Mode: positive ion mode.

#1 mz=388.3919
57.0701 / 1% "C4H9+"
58.0656 / 6% "C3H8N+"
68.9377 / 1%
89.0596 / 2%
91.0542 / 14% "C7H7+"
296.3297 / 15% "C20H42N+ (loss of C7H8)"
388.3920 / 100% "precursor"
-> Ion formula C27H50N+; adduct and structure open. (p = 1.00). Eluted at 1413 s.

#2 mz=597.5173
70.0655 / 30% "C4H8N+"
83.0857 / 3%
97.1012 / 3%
115.0863 / 100% "C5H11N2O+"
116.0704 / 7% "C5H10NO2+"
133.0968 / 4%
141.0650 / 2%
159.0757 / 3%
209.1889 / 4%
305.2576 / 7% "C19H33N2O+"
323.2675 / 13% "C19H35N2O2+"
324.2518 / 6% "C19H34NO3+"
333.2893 / 2%
341.2777 / 7%
351.2994 / 6% "C21H39N2O2+"
352.2822 / 3%
369.3078 / 3%
371.3248 / 2%
541.3771 / 3%
-> C35H69N2O5+; most likely C35H68N2O5 as [M+H]+. No structure assigned. Class: Carboxylic acids and derivatives. (p = 0.97). Eluted at 1390 s.
Structure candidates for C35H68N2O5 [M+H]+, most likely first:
  0.17 CCCCCCCCCCCCCCCC(=O)OC(CCCCCCCCCCC)CC(=O)NC(CCCN)C(=O)O (in silico)
  0.13 CCCCCCCCCCCCCCCC(=O)OC(CCCCCC)CCCCCCC(=O)NC(CCCN)C(=O)O
  0.70 something else

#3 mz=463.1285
57.0704 / 4%
67.0546 / 19% "C5H7+"
69.0702 / 8% "C5H9+"
73.0471 / 6%
81.0700 / 7% "C6H9+"
83.0859 / 5% "C6H11+"
85.9520 / 3%
91.0574 / 18% "C4H11S+"
95.0856 / 16% "C7H11+"
97.1011 / 4%
107.0855 / 5%
109.1009 / 33% "C8H13+"
121.1013 / 4%
123.1167 / 5% "C9H15+"
127.1176 / 4%
135.1156 / 4% "C10H15+"
149.0440 / 5%
167.0554 / 15%
223.0627 / 77%
225.0418 / 34%
281.0487 / 7%
285.0091 / 18%
299.0604 / 100% "C16H13NO3S+•"
322.0789 / 5%
355.0696 / 7% "C19H13F2N2OS+"
359.0291 / 4%
-> Ion formula C23H22F3N2O3S+; adduct and structure open. (p = 0.99). Eluted at 1383 s.

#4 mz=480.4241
55.0547 / 8% "C4H7+"
57.0704 / 54% "C4H9+"
62.0568 / 4%
67.8903 / 5%
71.0859 / 32% "C5H11+"
73.0652 / 8% "C4H9O+"
74.0967 / 23%
81.0700 / 5% "C6H9+"
85.1013 / 20% "C6H13+"
89.0598 / 100%
95.0855 / 4% "C7H11+"
97.1008 / 5% "C7H13+"
101.0959 / 10% "C6H13O+"
104.1066 / 5%
111.1163 / 5% "C8H15+"
133.0852 / 22%
145.1215 / 9% "C8H17O2+"
177.1117 / 4%
325.6580 / 4%
339.2880 / 6%
480.4311 / 23%
-> Ion formula C26H58NO6+; adduct and structure open. Class: Organooxygen compounds. (p = 0.98). Eluted at 1392 s.

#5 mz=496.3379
57.0703 / 7% "C4H9+"
58.0656 / 100% "C3H8N+"
62.0605 / 2%
71.0859 / 2%
73.0285 / 2%
76.0759 / 6% "C3H10NO+"
81.0701 / 8% "C6H9+"
85.1015 / 3%
89.0599 / 9%
95.0858 / 3%
102.0914 / 6% "C5H12NO+"
123.1165 / 11% "C9H15+"
124.1196 / 3%
133.0853 / 4%
184.0727 / 14% "C5H15NO4P+"
283.2621 / 7% "C18H35O2+"
284.2660 / 3%
311.2930 / 3%
340.3206 / 14% "C21H42NO2+"
341.3005 / 38%
355.2100 / 3%
368.3510 / 13% "C23H46NO2+"
369.3544 / 11%
-> Ion formula C24H51NO7P+; adduct and structure open. Class: Glycerophospholipids. (p = 0.96). Eluted at 1426 s.

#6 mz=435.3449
55.0547 / 4% "C4H7+"
57.0704 / 6% "C4H9+"
67.0547 / 5% "C5H7+"
67.8892 / 5%
69.0701 / 8% "C5H9+"
71.0856 / 6% "C5H11+"
81.0699 / 17% "C6H9+"
83.0858 / 6% "C6H11+"
95.0856 / 6% "C7H11+"
97.1011 / 6% "C7H13+"
109.1010 / 19% "C8H13+"
139.0385 / 14% "C7H7O3+"
139.0747 / 8% "C8H11O2+"
167.0698 / 20% "C9H11O3+"
169.0853 / 40% "C9H13O3+"
181.0851 / 19% "C10H13O3+"
189.0047 / 8%
195.0693 / 4%
199.0243 / 5%
251.1623 / 5%
265.1789 / 9% "C16H25O3+"
279.1953 / 5% "C17H27O3+"
293.2094 / 6% "C18H29O3+"
307.2267 / 6% "C19H31O3+"
335.2577 / 4% "C21H35O3+"
349.2730 / 5% "C22H37O3+ (loss of C5H10O)"
417.3339 / 100% "C27H45O3+ (loss of H2O)"
435.3460 / 20% "precursor"
-> Ion formula C27H47O4+; adduct and structure open. (p = 0.99). Eluted at 1425 s.

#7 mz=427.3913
57.0704 / 40% "C4H9+"
69.0702 / 25% "C5H9+"
71.0858 / 28% "C5H11+"
81.0700 / 49% "C6H9+"
83.0856 / 33% "C6H11+"
95.0856 / 100% "C7H11+"
97.1012 / 21% "C7H13+"
107.0852 / 19% "C8H11+"
109.1010 / 60% "C8H13+"
111.0801 / 39% "C7H11O+"
111.1168 / 20% "C8H15+"
121.0284 / 24%
121.1009 / 33% "C9H13+"
123.1166 / 40% "C9H15+"
135.1165 / 23% "C10H15+"
139.1109 / 19% "C9H15O+"
147.1160 / 22% "C11H15+"
149.1322 / 38% "C11H17+"
159.1161 / 24% "C12H15+"
161.1325 / 36% "C12H17+"
163.1472 / 34% "C12H19+"
175.1474 / 24% "C13H19+"
203.1267 / 63%
219.2102 / 27% "C16H27+"
233.1528 / 41%
239.1634 / 24%
324.3248 / 27%
333.0737 / 22%
-> Ion formula C30H51O+; adduct and structure open. (p = 1.00). Eluted at 1370 s.

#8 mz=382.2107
74.9419 / 2%
78.0578 / 2%
83.0859 / 2% "C6H11+"
86.0579 / 2%
95.0854 / 2% "C7H11+"
135.0546 / 3% "C7H7N2O+"
150.9838 / 2%
163.0490 / 3% "C8H7N2O2+"
175.0499 / 5% "C9H7N2O2+"
178.1584 / 4% "C12H20N+"
208.1689 / 10% "C13H22NO+"
220.1696 / 4% "C14H22NO+"
283.0940 / 38% "C15H13N3O3+•"
336.2045 / 3%
337.1903 / 5% "C21H25N2O2+ (loss of CH3NO)"
354.2163 / 18% "C21H28N3O2+ (loss of CO)"
359.0278 / 10%
364.2010 / 23% "C22H26N3O2+ (loss of H2O)"
365.1819 / 4%
382.2106 / 100% "precursor"
-> Ion formula C22H28N3O3+; adduct and structure open. (p = 0.90). Eluted at 1427 s.

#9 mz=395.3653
57.0704 / 22% "C4H9+"
69.0704 / 24% "C5H9+"
71.0860 / 12% "C5H11+"
81.0700 / 59% "C6H9+"
83.0858 / 21% "C6H11+"
95.0856 / 95% "C7H11+"
97.1011 / 23% "C7H13+"
107.0854 / 24% "C8H11+"
109.1010 / 100% "C8H13+"
121.1006 / 51% "C9H13+"
123.1163 / 36% "C9H15+"
135.1165 / 57% "C10H15+"
137.1321 / 21% "C10H17+"
147.1163 / 26% "C11H15+"
149.1320 / 39% "C11H17+"
161.1318 / 18% "C12H17+"
163.1474 / 12% "C12H19+"
165.0579 / 30%
175.1477 / 20% "C13H19+"
177.1638 / 27% "C13H21+"
189.1628 / 27% "C14H21+"
191.1785 / 74% "C14H23+"
203.1788 / 38% "C15H23+"
217.1948 / 12% "C16H25+"
227.0930 / 37%
283.1562 / 21%
313.2867 / 11%
395.3675 / 22% "precursor"
-> Ion formula C29H47+; adduct and structure open. Class: Steroids and steroid derivatives. (p = 0.99). Eluted at 1415 s.

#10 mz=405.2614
56.9694 / 3%
57.0703 / 24% "C4H9+"
69.0702 / 6% "C5H9+"
71.0858 / 21% "C5H11+"
83.0852 / 4% "C6H11+"
109.1010 / 57% "C8H13+"
113.0960 / 20% "C7H13O+"
123.1166 / 7% "C9H15+"
127.1113 / 100% "C8H15O+"
149.0229 / 66% "C8H5O3+"
405.2576 / 40%
-> C24H37O5+; most likely C24H36O5 as [M+H]+. No structure assigned. Class: Benzene and substituted derivatives. (p = 0.95). Eluted at 1423 s.

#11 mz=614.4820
57.0705 / 25% "C4H9+"
69.0703 / 3%
71.0859 / 19% "C5H11+"
74.0968 / 13%
85.1014 / 12% "C6H13+"
89.0598 / 100% "C4H9O2+"
91.0573 / 4%
97.1012 / 3%
111.1167 / 5% "C8H15+"
120.9662 / 5%
133.0854 / 47% "C6H13O3+"
164.0078 / 14%
177.1115 / 15% "C8H17O4+"
184.0723 / 14% "C9H12O4+•"
191.2182 / 3%
247.0947 / 4%
413.2032 / 4%
439.3350 / 5%
451.3415 / 4%
457.2834 / 19%
473.3214 / 77%
491.3289 / 4%
513.3464 / 19%
571.2977 / 16%
-> C31H68NO10+; most likely C31H64O10 as [M+NH4]+. No structure assigned. Class: Organooxygen compounds. (p = 0.95). Eluted at 1416 s.
Structure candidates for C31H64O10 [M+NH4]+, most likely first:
  0.44 CCCCCCCCCCCCCOCCOCCOCCOCCOCCOCCOCCOCCOCCO
  0.56 something else

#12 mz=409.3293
57.0704 / 7% "C4H9+"
69.0701 / 8% "C5H9+"
71.0494 / 2%
71.0857 / 4%
81.0701 / 9% "C6H9+"
83.0491 / 2%
83.0856 / 8% "C6H11+"
95.0853 / 11% "C7H11+"
97.1013 / 3%
109.1010 / 10% "C8H13+"
111.1166 / 2%
119.0852 / 4% "C9H11+"
121.1006 / 3%
123.1167 / 5% "C9H15+"
133.1006 / 2%
139.0383 / 10% "C7H7O3+"
139.0746 / 3%
147.1164 / 3%
159.1156 / 2%
167.0686 / 3%
169.0856 / 14% "C9H13O3+"
201.1635 / 4%
203.1784 / 11% "C15H23+"
274.0652 / 2%
293.2085 / 3%
307.2262 / 3%
391.3190 / 100% "C25H43O3+ (loss of H2O)"
409.3329 / 4% "precursor"
-> C25H45O4+; most likely C25H44O4 as [M+H]+. No structure assigned. (p = 0.97). Eluted at 1398 s.

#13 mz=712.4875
57.0704 / 23% "C4H9+"
67.0547 / 21% "C5H7+"
69.0702 / 13% "C5H9+"
71.0858 / 18% "C5H11+"
81.0702 / 27% "C6H9+"
83.0856 / 18% "C6H11+"
85.1013 / 16% "C6H13+"
91.0544 / 19% "C7H7+"
93.0697 / 15% "C7H9+"
95.0856 / 36% "C7H11+"
97.1013 / 12% "C7H13+"
105.0699 / 11% "C8H9+"
109.1010 / 20% "C8H13+"
119.0851 / 25% "C9H11+"
120.9657 / 21%
121.1011 / 11% "C9H13+"
123.1166 / 10% "C9H15+"
133.1005 / 13% "C10H13+"
164.0073 / 22%
175.1473 / 22% "C13H19+"
184.0725 / 59% "C5H15NO4P+"
239.2358 / 11% "C16H31O+"
302.2462 / 10% "C20H32NO+"
311.2570 / 17% "C19H35O3+"
311.2933 / 10% "C20H39O2+"
313.2721 / 100% "C19H37O3+"
549.4801 / 14%
571.4677 / 68%
-> Ion formula C39H71NO8P+; adduct and structure open. (p = 0.99). Eluted at 1370 s.

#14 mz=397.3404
57.0705 / 4% "C4H9+"
69.0704 / 5% "C5H9+"
70.0655 / 12% "C4H8N+"
71.0858 / 2%
81.0702 / 7% "C6H9+"
83.0857 / 5% "C6H11+"
95.0856 / 13% "C7H11+"
97.1014 / 5% "C7H13+"
107.0855 / 2%
109.1009 / 11% "C8H13+"
115.0864 / 100% "C5H11N2O+"
121.1013 / 4% "C9H13+"
123.1164 / 5% "C9H15+"
133.1007 / 2%
135.1155 / 7%
149.1323 / 4% "C11H17+"
161.1325 / 2%
163.1480 / 4%
177.1626 / 7% "C13H21+"
189.1629 / 4% "C14H21+"
203.1795 / 2%
315.3030 / 5%
327.3025 / 4%
361.3177 / 3%
379.3309 / 6% "C23H43N2O2+ (loss of H2O)"
397.3421 / 3% "precursor"
-> C23H45N2O3+; most likely C23H44N2O3 as [M+H]+. No structure assigned. Class: Carboxylic acids and derivatives. (p = 0.84). Eluted at 1395 s.

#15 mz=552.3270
57.0704 / 13% "C4H9+"
60.0448 / 3%
69.0702 / 4%
71.0495 / 28% "C4H7O+"
71.0858 / 15% "C5H11+"
81.0698 / 11% "C6H9+"
83.0857 / 10% "C6H11+"
85.1014 / 10% "C6H13+"
86.0967 / 3%
95.0856 / 15% "C7H11+"
97.1012 / 7% "C7H13+"
99.0440 / 37% "C5H7O2+"
109.1012 / 11% "C8H13+"
123.1164 / 7% "C9H15+"
137.1322 / 4%
173.0799 / 3%
184.0726 / 38% "C5H15NO4P+"
239.2354 / 12%
264.2673 / 3%
280.2620 / 11% "C18H34NO+"
282.2780 / 12% "C18H36NO+"
313.2739 / 3%
367.2820 / 15%
384.1423 / 7% "C14H27NO9P+"
411.3084 / 100% "C24H43O5+"
440.2061 / 13%
496.2682 / 13%
534.5208 / 9%
-> Ion formula C26H51NO9P+; adduct and structure open. Class: Glycerophospholipids. (p = 0.97). Eluted at 1434 s.

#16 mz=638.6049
283.2619 / 95% "C18H35O2+"
311.2929 / 100% "C20H39O2+"
621.1479 / 2%
638.6054 / 10% "precursor"
-> Ion formula C40H80NO4+; adduct and structure open. (p = 0.95). Eluted at 1401 s.

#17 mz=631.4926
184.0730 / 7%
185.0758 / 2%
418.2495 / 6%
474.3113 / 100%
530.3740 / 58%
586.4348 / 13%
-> Not annotated. Eluted at 1389 s.

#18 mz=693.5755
70.0654 / 22% "C4H8N+"
115.0864 / 100% "C5H11N2O+"
116.0703 / 7% "C5H10NO2+"
184.0721 / 5%
359.3040 / 8% "C23H39N2O+"
377.3139 / 19% "C23H41N2O2+"
378.2986 / 8% "C23H40NO3+"
395.3263 / 8% "C23H43N2O3+"
-> C41H77N2O6+; most likely C41H76N2O6 as [M+H]+. No structure assigned. (p = 0.92). Eluted at 1376 s.

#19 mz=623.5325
70.0655 / 28% "C4H8N+"
115.0864 / 100% "C5H11N2O+"
116.0704 / 8% "C5H10NO2+"
133.0966 / 4%
141.0651 / 2%
159.0756 / 3%
237.2202 / 5% "C16H29O+"
323.2675 / 4%
333.2881 / 8% "C21H37N2O+"
341.2780 / 2%
351.2989 / 17% "C21H39N2O2+"
352.2829 / 10% "C21H38NO3+"
369.3095 / 12% "C21H41N2O3+"
-> C37H71N2O5+; most likely C37H70N2O5 as [M+H]+. No structure assigned. Class: Carboxylic acids and derivatives. (p = 0.97). Eluted at 1378 s.
Structure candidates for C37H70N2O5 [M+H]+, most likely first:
  0.12 CCCCCCC=CCCCCCCCC(=O)OC(CCCCCCCCCCCCC)CC(=O)NC(CCCN)C(=O)O (in silico)
  0.10 CCCCCCC=CCCCCCCCC(=O)OC(CCCCCCCC)CCCCCCC(=O)NC(CCCN)C(=O)O
  0.03 CCCCCCC=CCCCCCCCC(=O)OC(CCCCCCC)CCCCCCCC(=O)NC(CCCN)C(=O)O (in silico)
  0.75 something else

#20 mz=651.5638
70.0655 / 31% "C4H8N+"
115.0863 / 100% "C5H11N2O+"
116.0703 / 8% "C5H10NO2+"
133.0963 / 4%
141.0653 / 3%
159.0757 / 3%
184.0725 / 3%
263.2348 / 3%
333.2890 / 4%
351.2988 / 8% "C21H39N2O2+"
352.2823 / 4%
359.3041 / 6%
369.3099 / 4%
371.3245 / 3%
377.3143 / 13% "C23H41N2O2+"
378.2983 / 7% "C23H40NO3+"
395.3251 / 7% "C23H43N2O3+"
-> C39H75N2O5+; most likely C39H74N2O5 as [M+H]+. No structure assigned. Class: Carboxylic acids and derivatives. (p = 0.92). Eluted at 1372 s.
Structure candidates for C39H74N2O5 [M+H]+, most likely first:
  0.13 CCCCCCC=CCCCCCCCC(CC(=O)NC(CCCN)C(=O)O)OC(=O)CCCCCCCCCCCCCCC (in silico)
  0.06 CCCCCCCCC=CC(CCCCCCC(=O)NC(CCCN)C(=O)O)OC(=O)CCCCCCCCCCCCCCC
  0.81 something else

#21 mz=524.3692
57.0705 / 2%
60.0813 / 2%
67.0280 / 4%
67.0313 / 2%
74.0967 / 2%
86.0965 / 8% "C5H12N+"
104.1069 / 65% "C5H14NO+"
109.1011 / 6% "C8H13+"
173.1163 / 2%
184.0726 / 100% "C5H15NO4P+"
341.3026 / 2%
383.2399 / 11%
506.3576 / 7% "C26H53NO6P+ (loss of H2O)"
524.3712 / 5% "precursor"
-> Level 3: LPC 18:0 | C26H54NO7P | [M+H]+. The spectrum gives chain length, not branching or attachment site. Eluted at 1418 s.

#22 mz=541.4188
70.0655 / 25% "C4H8N+"
115.0864 / 100% "C5H11N2O+"
116.0703 / 5% "C5H10NO2+"
133.0962 / 5% "C5H13N2O2+"
141.0655 / 2%
159.0761 / 3%
224.1632 / 4% "C13H22NO2+"
237.2207 / 8% "C16H29O+"
287.1953 / 4% "C14H27N2O4+"
323.2672 / 4%
333.2884 / 11% "C21H37N2O+"
341.2790 / 3%
351.2989 / 25% "C21H39N2O2+"
352.2832 / 11% "C21H38NO3+"
369.3097 / 11% "C21H41N2O3+"
523.4101 / 7% "C30H55N2O5+ (loss of H2O)"
-> C30H57N2O6+; most likely C30H56N2O6 as [M+H]+. No structure assigned. Class: Carboxylic acids and derivatives. (p = 0.93). Eluted at 1383 s.

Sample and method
Organism: Pseudovibrio ascidiaceicola
Mass spectrometer: Q Exactive Plus
Preparation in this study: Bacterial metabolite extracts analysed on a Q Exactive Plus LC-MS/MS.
Study design: Metabolite extracts of marine bacterial isolates from the Wadden Sea were submitted as reference data for microbeMASST. Each run is a different bacterial isolate, with no treatment comparison.
Setting: Wadden Sea isolate
Material: bacterial metabolite extract
Project: microbeMASST submission MPI Bremen
Repository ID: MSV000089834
